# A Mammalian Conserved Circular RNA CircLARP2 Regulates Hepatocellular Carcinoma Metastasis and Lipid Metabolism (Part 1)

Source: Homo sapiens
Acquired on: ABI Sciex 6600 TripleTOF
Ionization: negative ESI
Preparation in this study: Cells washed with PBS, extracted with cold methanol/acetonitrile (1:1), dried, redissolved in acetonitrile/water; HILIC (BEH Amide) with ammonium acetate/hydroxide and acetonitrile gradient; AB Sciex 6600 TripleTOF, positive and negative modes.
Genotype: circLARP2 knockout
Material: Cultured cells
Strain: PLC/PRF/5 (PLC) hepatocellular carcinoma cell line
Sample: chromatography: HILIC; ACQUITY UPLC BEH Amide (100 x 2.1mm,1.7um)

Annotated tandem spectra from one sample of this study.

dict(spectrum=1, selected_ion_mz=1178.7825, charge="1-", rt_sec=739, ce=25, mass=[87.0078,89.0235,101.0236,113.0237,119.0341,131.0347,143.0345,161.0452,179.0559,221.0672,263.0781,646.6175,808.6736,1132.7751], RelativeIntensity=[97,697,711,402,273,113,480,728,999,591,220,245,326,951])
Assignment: Composition C61H112NO20-; not identified further. Estimated probability 0.98.
Peak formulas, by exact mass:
- m/z 131.0347 C5H7O4-
- m/z 143.0345 C6H7O4-
- m/z 161.0452 C6H9O5-
- m/z 179.0559 C6H11O6-
- m/z 221.0672 C8H13O7-
- m/z 263.0781 C10H15O8-
- m/z 1132.7751 C60H110NO18-

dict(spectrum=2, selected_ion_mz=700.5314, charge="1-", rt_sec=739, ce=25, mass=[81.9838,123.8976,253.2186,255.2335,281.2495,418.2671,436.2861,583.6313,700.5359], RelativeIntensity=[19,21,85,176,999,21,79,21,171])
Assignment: C39H75NO7P-; most likely C39H76NO7P as [M-H]-. No structure assigned. Class: Glycerophospholipids. Estimated probability 0.99.
Peak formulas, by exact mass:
- m/z 253.2186 C16H29O2-
- m/z 255.2335 C16H31O2-
- m/z 281.2495 C18H33O2-
- m/z 700.5359 precursor

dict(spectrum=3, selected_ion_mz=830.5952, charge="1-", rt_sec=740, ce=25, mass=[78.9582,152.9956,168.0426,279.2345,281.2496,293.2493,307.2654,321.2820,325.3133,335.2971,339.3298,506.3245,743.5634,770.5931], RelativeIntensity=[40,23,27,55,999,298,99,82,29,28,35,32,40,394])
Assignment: Composition C45H85NO10P-; not identified further. Class: Glycerophospholipids. Estimated probability 0.99.
Peak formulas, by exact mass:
- m/z 279.2345 C18H31O2-
- m/z 281.2496 C18H33O2-
- m/z 293.2493 C19H33O2-
- m/z 307.2654 C20H35O2-
- m/z 743.5634 C42H80O8P-

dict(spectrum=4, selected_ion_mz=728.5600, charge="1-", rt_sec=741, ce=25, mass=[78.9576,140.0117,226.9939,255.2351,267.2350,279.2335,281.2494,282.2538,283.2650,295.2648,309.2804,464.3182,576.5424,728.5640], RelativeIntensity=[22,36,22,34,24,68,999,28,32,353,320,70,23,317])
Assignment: Lipid PE O-36:2 (C41H80NO7P, [M-H]-); chains and positions are not fixed. Estimated probability 0.93.
Peak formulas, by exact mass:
- m/z 279.2335 C18H31O2-
- m/z 281.2494 C18H33O2-
- m/z 295.2648 C19H35O2-
- m/z 309.2804 C20H37O2-
- m/z 728.5640 precursor

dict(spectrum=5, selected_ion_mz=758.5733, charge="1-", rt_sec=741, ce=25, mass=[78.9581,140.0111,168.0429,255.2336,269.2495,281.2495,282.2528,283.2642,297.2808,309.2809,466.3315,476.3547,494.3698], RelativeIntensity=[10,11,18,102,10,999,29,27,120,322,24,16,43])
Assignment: Level 3: PE 18:1_19:0 | C42H82NO8P | [M-H]-.
Peak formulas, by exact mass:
- m/z 255.2336 C16H31O2-
- m/z 281.2495 C18H33O2-
- m/z 297.2808 C19H37O2-
- m/z 309.2809 C20H37O2-

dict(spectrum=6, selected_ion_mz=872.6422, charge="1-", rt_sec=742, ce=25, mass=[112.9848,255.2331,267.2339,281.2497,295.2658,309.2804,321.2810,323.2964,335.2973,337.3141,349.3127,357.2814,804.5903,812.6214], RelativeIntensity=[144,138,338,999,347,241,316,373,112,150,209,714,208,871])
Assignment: Lipid: PC 39:2 (C47H90NO8P, [M+HCOO]-).
Peak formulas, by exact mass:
- m/z 255.2331 C16H31O2-
- m/z 267.2339 C17H31O2-
- m/z 281.2497 C18H33O2-
- m/z 295.2658 C19H35O2-
- m/z 309.2804 C20H37O2-
- m/z 321.2810 C21H37O2-
- m/z 323.2964 C21H39O2-
- m/z 335.2973 C22H39O2-
- m/z 349.3127 C23H41O2-
- m/z 357.2814 C24H37O2-
- m/z 812.6214 C46H87NO8P-

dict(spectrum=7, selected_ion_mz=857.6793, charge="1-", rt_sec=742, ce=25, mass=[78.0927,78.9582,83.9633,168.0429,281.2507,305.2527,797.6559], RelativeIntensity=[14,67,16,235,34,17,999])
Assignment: sphingomyelin; SM 42:2;O2; C47H93N2O6P; [M+HCOO]-. Sum composition; the individual chains are not resolved.
Peak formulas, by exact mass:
- m/z 168.0429 C4H11NO4P-
- m/z 797.6559 C46H90N2O6P-

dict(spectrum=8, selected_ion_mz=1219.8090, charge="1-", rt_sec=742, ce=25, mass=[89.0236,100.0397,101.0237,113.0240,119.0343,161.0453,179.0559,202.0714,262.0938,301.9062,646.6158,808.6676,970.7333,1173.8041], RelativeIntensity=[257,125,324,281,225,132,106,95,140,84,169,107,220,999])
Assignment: Composition C63H115N2O20-; not identified further. Class: Sphingolipids. Estimated probability 0.94.
Peak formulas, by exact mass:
- m/z 100.0397 C4H6NO2-
- m/z 101.0237 C4H5O3-
- m/z 113.0240 C5H5O3-
- m/z 119.0343 C4H7O4-
- m/z 161.0453 C6H9O5-
- m/z 179.0559 C6H11O6-
- m/z 262.0938 C10H16NO7-
- m/z 808.6676 C48H90NO8-
- m/z 1173.8041 C62H113N2O18-

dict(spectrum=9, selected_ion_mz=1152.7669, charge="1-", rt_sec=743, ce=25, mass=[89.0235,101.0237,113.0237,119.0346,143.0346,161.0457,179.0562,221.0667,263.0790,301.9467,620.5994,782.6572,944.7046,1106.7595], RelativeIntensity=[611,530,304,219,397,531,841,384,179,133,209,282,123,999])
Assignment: Composition C59H110NO20-; not identified further. Class: Sphingolipids. Estimated probability 0.98.
Peak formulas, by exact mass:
- m/z 101.0237 C4H5O3-
- m/z 119.0346 C4H7O4-
- m/z 143.0346 C6H7O4-
- m/z 161.0457 C6H9O5-
- m/z 179.0562 C6H11O6-
- m/z 221.0667 C8H13O7-
- m/z 263.0790 C10H15O8-
- m/z 1106.7595 C58H108NO18-

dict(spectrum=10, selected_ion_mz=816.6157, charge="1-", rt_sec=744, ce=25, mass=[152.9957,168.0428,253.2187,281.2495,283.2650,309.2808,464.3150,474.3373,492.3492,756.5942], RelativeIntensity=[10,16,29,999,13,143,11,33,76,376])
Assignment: C45H87NO9P-; most likely C44H86NO7P as [M+HCOO]-. No structure assigned. Estimated probability 0.98.
Peak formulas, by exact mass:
- m/z 281.2495 C18H33O2-
- m/z 309.2808 C20H37O2-
- m/z 756.5942 C43H83NO7P-

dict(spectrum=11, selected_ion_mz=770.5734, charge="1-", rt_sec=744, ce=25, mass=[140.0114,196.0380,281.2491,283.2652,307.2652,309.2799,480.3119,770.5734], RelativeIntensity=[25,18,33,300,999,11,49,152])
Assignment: PE 18:0_20:2, C43H82NO8P, [M-H]-; phosphatidylethanolamine by its class-specific fragments.
Peak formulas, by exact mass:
- m/z 283.2652 C18H35O2-
- m/z 307.2652 C20H35O2-
- m/z 480.3119 C23H47NO7P-
- m/z 770.5734 precursor

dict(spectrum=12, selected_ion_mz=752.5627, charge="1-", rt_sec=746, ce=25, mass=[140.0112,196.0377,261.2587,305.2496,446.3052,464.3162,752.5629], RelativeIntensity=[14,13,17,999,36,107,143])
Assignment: C43H79NO7P-; most likely C43H80NO7P as [M-H]-. No structure assigned. Class: Glycerophospholipids. Estimated probability 1.00.
Peak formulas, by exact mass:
- m/z 305.2496 C20H33O2-
- m/z 464.3162 C23H47NO6P-
- m/z 752.5629 precursor

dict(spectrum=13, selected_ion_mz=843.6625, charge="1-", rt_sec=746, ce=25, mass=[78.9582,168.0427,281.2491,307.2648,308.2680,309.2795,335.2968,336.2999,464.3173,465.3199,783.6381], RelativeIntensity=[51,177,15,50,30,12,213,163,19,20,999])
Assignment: SM 41:2;O2, C46H91N2O6P, [M+HCOO]-; sphingomyelin by its class-specific fragments.
Peak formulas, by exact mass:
- m/z 168.0427 C4H11NO4P-
- m/z 307.2648 C20H35O2-
- m/z 335.2968 C22H39O2-

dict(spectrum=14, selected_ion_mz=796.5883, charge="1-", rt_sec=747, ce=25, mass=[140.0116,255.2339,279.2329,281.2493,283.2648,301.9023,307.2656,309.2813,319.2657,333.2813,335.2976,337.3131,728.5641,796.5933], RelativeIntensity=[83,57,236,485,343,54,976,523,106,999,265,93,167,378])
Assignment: Level 3: PE 40:3 | C45H84NO8P | [M-H]-.
Peak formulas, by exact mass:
- m/z 140.0116 C2H7NO4P-
- m/z 255.2339 C16H31O2-
- m/z 279.2329 C18H31O2-
- m/z 281.2493 C18H33O2-
- m/z 283.2648 C18H35O2-
- m/z 307.2656 C20H35O2-
- m/z 309.2813 C20H37O2-
- m/z 319.2657 C21H35O2-
- m/z 333.2813 C22H37O2-
- m/z 337.3131 C22H41O2-
- m/z 728.5641 C41H79NO7P-
- m/z 796.5933 precursor

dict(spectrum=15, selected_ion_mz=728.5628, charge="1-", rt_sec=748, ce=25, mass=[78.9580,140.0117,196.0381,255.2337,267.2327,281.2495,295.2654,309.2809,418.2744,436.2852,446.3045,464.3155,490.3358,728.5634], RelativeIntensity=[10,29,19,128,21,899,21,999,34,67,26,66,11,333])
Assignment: Composition C41H79NO7P-; not identified further. Class: Glycerophospholipids. Estimated probability 1.00.
Peak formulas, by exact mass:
- m/z 255.2337 C16H31O2-
- m/z 281.2495 C18H33O2-
- m/z 309.2809 C20H37O2-
- m/z 436.2852 C21H43NO6P-
- m/z 464.3155 C23H47NO6P-
- m/z 728.5634 precursor

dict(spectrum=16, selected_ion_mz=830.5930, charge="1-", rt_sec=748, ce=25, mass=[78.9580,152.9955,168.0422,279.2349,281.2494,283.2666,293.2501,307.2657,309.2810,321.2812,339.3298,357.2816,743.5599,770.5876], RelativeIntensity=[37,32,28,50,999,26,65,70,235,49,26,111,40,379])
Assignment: Composition C45H85NO10P-; not identified further. Class: Glycerophospholipids. Estimated probability 0.98.
Peak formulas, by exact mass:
- m/z 281.2494 C18H33O2-
- m/z 293.2501 C19H33O2-
- m/z 307.2657 C20H35O2-
- m/z 309.2810 C20H37O2-
- m/z 321.2812 C21H37O2-
- m/z 357.2816 C24H37O2-
- m/z 743.5599 C42H80O8P-
- m/z 770.5876 C44H83O8P-•

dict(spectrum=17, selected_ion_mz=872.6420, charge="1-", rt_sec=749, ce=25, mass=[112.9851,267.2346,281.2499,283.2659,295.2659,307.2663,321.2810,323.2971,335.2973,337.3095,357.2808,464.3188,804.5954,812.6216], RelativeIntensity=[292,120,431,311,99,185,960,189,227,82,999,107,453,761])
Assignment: Fragments are those of a phosphatidylcholine. Mass fits PC 39:2, C47H90NO8P, as [M+HCOO]-.
Peak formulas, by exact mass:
- m/z 267.2346 C17H31O2-
- m/z 281.2499 C18H33O2-
- m/z 283.2659 C18H35O2-
- m/z 295.2659 C19H35O2-
- m/z 321.2810 C21H37O2-
- m/z 323.2971 C21H39O2-
- m/z 335.2973 C22H39O2-
- m/z 357.2808 C24H37O2-
- m/z 464.3188 C30H42NO3-
- m/z 804.5954 C47H83NO7P-
- m/z 812.6216 C46H87NO8P-

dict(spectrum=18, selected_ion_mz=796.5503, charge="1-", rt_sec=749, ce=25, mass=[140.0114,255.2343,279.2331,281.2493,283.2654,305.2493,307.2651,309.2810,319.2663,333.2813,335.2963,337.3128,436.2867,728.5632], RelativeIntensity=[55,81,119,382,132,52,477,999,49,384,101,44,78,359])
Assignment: Composition C42H80NNaO9P-; not identified further. Class: Glycerophospholipids. Another ion of the same compound would help confirm this. Estimated probability 0.97.
Peak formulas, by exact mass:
- m/z 255.2343 C16H31O2-
- m/z 279.2331 C18H31O2-
- m/z 281.2493 C18H33O2-
- m/z 283.2654 C18H35O2-
- m/z 305.2493 C20H33O2-
- m/z 307.2651 C20H35O2-
- m/z 309.2810 C20H37O2-
- m/z 333.2813 C22H37O2-
- m/z 335.2963 C22H39O2-
- m/z 337.3128 C22H41O2-
- m/z 436.2867 C28H38NO3-
- m/z 728.5632 C41H79NO7P-

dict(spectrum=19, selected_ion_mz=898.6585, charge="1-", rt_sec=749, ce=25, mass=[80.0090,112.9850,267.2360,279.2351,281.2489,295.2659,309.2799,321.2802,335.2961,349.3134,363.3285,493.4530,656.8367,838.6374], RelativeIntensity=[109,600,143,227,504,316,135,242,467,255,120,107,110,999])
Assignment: [M+HCOO]- of PC 41:3, C49H92NO8P (rule-based lipid annotation).
Peak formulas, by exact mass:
- m/z 281.2489 C18H33O2-
- m/z 295.2659 C19H35O2-
- m/z 309.2799 C20H37O2-
- m/z 321.2802 C21H37O2-
- m/z 335.2961 C22H39O2-
- m/z 363.3285 C24H43O2-
- m/z 838.6374 C48H89NO8P-

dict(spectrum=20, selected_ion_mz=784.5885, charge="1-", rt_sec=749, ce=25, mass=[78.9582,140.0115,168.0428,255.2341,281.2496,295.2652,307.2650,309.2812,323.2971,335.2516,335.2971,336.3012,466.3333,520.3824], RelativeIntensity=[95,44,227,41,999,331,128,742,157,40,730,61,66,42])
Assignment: PE 39:2, C44H84NO8P, [M-H]-; phosphatidylethanolamine by its class-specific fragments.
Peak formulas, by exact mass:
- m/z 140.0115 C2H7NO4P-
- m/z 168.0428 C4H11NO4P-
- m/z 255.2341 C16H31O2-
- m/z 281.2496 C18H33O2-
- m/z 295.2652 C19H35O2-
- m/z 307.2650 C20H35O2-
- m/z 309.2812 C20H37O2-
- m/z 323.2971 C21H39O2-
- m/z 335.2971 C22H39O2-

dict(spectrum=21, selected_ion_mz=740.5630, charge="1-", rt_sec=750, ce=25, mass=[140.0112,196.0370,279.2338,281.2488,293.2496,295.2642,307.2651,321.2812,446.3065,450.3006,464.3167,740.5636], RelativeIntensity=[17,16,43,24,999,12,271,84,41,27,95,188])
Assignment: C42H79NO7P-; most likely C42H80NO7P as [M-H]-. No structure assigned. Class: Glycerophospholipids. Estimated probability 0.98.
Peak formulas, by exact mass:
- m/z 279.2338 C18H31O2-
- m/z 293.2496 C19H33O2-
- m/z 307.2651 C20H35O2-
- m/z 321.2812 C21H37O2-
- m/z 446.3065 C23H45NO5P-
- m/z 464.3167 C23H47NO6P-
- m/z 740.5636 precursor

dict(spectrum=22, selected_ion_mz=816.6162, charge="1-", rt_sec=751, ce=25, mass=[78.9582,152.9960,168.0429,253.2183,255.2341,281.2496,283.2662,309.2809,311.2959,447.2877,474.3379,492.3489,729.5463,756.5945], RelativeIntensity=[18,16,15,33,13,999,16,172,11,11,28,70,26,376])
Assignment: C45H87NO9P-; most likely C44H86NO7P as [M+HCOO]-. No structure assigned. Class: Glycerophospholipids. Estimated probability 0.98.
Peak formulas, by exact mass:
- m/z 281.2496 C18H33O2-
- m/z 309.2809 C20H37O2-
- m/z 756.5945 C43H83NO7P-

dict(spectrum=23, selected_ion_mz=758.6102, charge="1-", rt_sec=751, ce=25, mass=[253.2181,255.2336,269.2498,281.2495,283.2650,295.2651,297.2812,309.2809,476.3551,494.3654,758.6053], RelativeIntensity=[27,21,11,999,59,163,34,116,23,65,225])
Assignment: Composition C43H85NO7P-; not identified further. Class: Glycerophospholipids. Estimated probability 0.99.
Peak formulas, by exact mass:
- m/z 281.2495 C18H33O2-
- m/z 283.2650 C18H35O2-
- m/z 295.2651 C19H35O2-
- m/z 309.2809 C20H37O2-
- m/z 758.6053 precursor

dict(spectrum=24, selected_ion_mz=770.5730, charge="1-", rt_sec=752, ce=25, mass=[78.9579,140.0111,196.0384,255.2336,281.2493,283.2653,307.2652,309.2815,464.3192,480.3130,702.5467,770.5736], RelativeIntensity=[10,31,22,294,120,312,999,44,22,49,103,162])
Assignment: phosphatidylethanolamine; PE 18:0_20:2; C43H82NO8P; [M-H]-.
Peak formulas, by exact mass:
- m/z 255.2336 C16H31O2-
- m/z 281.2493 C18H33O2-
- m/z 283.2653 C18H35O2-
- m/z 307.2652 C20H35O2-
- m/z 309.2815 C20H37O2-
- m/z 702.5467 C39H77NO7P-
- m/z 770.5736 precursor

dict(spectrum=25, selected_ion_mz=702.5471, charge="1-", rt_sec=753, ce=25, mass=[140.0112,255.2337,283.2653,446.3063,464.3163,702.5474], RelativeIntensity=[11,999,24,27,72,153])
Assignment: Composition C39H77NO7P-; not identified further. Class: Glycerophospholipids. Estimated probability 0.99.
Peak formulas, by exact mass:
- m/z 255.2337 C16H31O2-
- m/z 464.3163 C23H47NO6P-
- m/z 702.5474 precursor

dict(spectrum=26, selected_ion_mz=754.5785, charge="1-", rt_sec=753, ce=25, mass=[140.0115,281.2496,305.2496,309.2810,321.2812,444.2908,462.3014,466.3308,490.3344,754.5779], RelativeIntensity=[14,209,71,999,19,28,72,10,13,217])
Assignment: Composition C43H81NO7P-; not identified further. Class: Glycerophospholipids. Estimated probability 0.99.
Peak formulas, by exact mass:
- m/z 281.2496 C18H33O2-
- m/z 305.2496 C20H33O2-
- m/z 309.2810 C20H37O2-
- m/z 462.3014 C23H45NO6P-
- m/z 754.5779 precursor

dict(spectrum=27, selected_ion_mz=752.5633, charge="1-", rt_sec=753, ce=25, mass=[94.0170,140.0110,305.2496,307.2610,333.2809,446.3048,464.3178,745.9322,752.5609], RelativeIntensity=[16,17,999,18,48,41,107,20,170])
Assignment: C43H79NO7P-; most likely C43H80NO7P as [M-H]-. No structure assigned. Class: Glycerophospholipids. Estimated probability 1.00.
Peak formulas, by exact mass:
- m/z 305.2496 C20H33O2-
- m/z 333.2809 C22H37O2-
- m/z 446.3048 C23H45NO5P-
- m/z 752.5609 precursor

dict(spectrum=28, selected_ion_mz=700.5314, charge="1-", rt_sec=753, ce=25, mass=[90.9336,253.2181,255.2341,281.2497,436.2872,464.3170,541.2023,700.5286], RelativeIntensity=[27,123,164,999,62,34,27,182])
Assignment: C39H75NO7P-; most likely C39H76NO7P as [M-H]-. No structure assigned. Class: Glycerophospholipids. Estimated probability 0.98.
Peak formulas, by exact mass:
- m/z 253.2181 C16H29O2-
- m/z 255.2341 C16H31O2-
- m/z 281.2497 C18H33O2-
- m/z 700.5286 precursor

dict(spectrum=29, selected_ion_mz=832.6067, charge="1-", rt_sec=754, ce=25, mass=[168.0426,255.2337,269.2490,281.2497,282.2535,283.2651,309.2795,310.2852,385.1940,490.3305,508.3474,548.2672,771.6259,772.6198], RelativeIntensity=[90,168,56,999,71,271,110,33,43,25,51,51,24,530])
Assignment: Composition C45H87NO10P-; not identified further. Class: Glycerophospholipids. Estimated probability 0.95.
Peak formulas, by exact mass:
- m/z 168.0426 C4H11NO4P-
- m/z 255.2337 C16H31O2-
- m/z 269.2490 C17H33O2-
- m/z 281.2497 C18H33O2-
- m/z 283.2651 C18H35O2-
- m/z 385.1940 C23H30O3P-

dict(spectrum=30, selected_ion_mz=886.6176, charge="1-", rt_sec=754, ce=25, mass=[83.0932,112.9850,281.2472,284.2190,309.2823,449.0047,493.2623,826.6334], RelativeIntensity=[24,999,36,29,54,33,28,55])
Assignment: Composition C46H90NNaO11P-; not identified further. Another ion of the same compound would help confirm this. Estimated probability 0.93.
Peak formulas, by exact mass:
- m/z 112.9850 C2H2NaO4-

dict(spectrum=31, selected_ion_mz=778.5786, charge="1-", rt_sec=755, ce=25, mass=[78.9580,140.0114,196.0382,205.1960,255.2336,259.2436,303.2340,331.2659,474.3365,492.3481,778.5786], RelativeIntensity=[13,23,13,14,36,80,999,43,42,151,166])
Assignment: C45H81NO7P-; most likely C45H82NO7P as [M-H]-. No structure assigned. Estimated probability 0.99.
Peak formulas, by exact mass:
- m/z 259.2436 C19H31-
- m/z 303.2340 C20H31O2-
- m/z 331.2659 C22H35O2-
- m/z 474.3365 C25H49NO5P-
- m/z 492.3481 C25H51NO6P-
- m/z 778.5786 precursor

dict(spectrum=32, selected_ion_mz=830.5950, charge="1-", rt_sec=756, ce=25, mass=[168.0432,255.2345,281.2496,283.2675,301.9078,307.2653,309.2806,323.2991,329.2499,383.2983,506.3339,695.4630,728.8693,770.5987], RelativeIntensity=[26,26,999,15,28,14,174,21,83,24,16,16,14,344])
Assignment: Composition C45H85NO10P-; not identified further. Class: Glycerophospholipids. Estimated probability 0.98.
Peak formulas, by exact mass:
- m/z 281.2496 C18H33O2-
- m/z 309.2806 C20H37O2-
- m/z 329.2499 C22H33O2-

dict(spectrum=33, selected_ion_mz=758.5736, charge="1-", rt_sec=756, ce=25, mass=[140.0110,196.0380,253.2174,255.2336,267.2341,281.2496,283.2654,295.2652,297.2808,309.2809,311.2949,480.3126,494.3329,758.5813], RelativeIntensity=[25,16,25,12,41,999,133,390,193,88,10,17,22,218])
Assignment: phosphatidylethanolamine; PE 37:1; C42H82NO8P; [M-H]-.
Peak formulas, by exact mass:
- m/z 267.2341 C17H31O2-
- m/z 281.2496 C18H33O2-
- m/z 283.2654 C18H35O2-
- m/z 295.2652 C19H35O2-
- m/z 297.2808 C19H37O2-
- m/z 309.2809 C20H37O2-
- m/z 758.5813 precursor
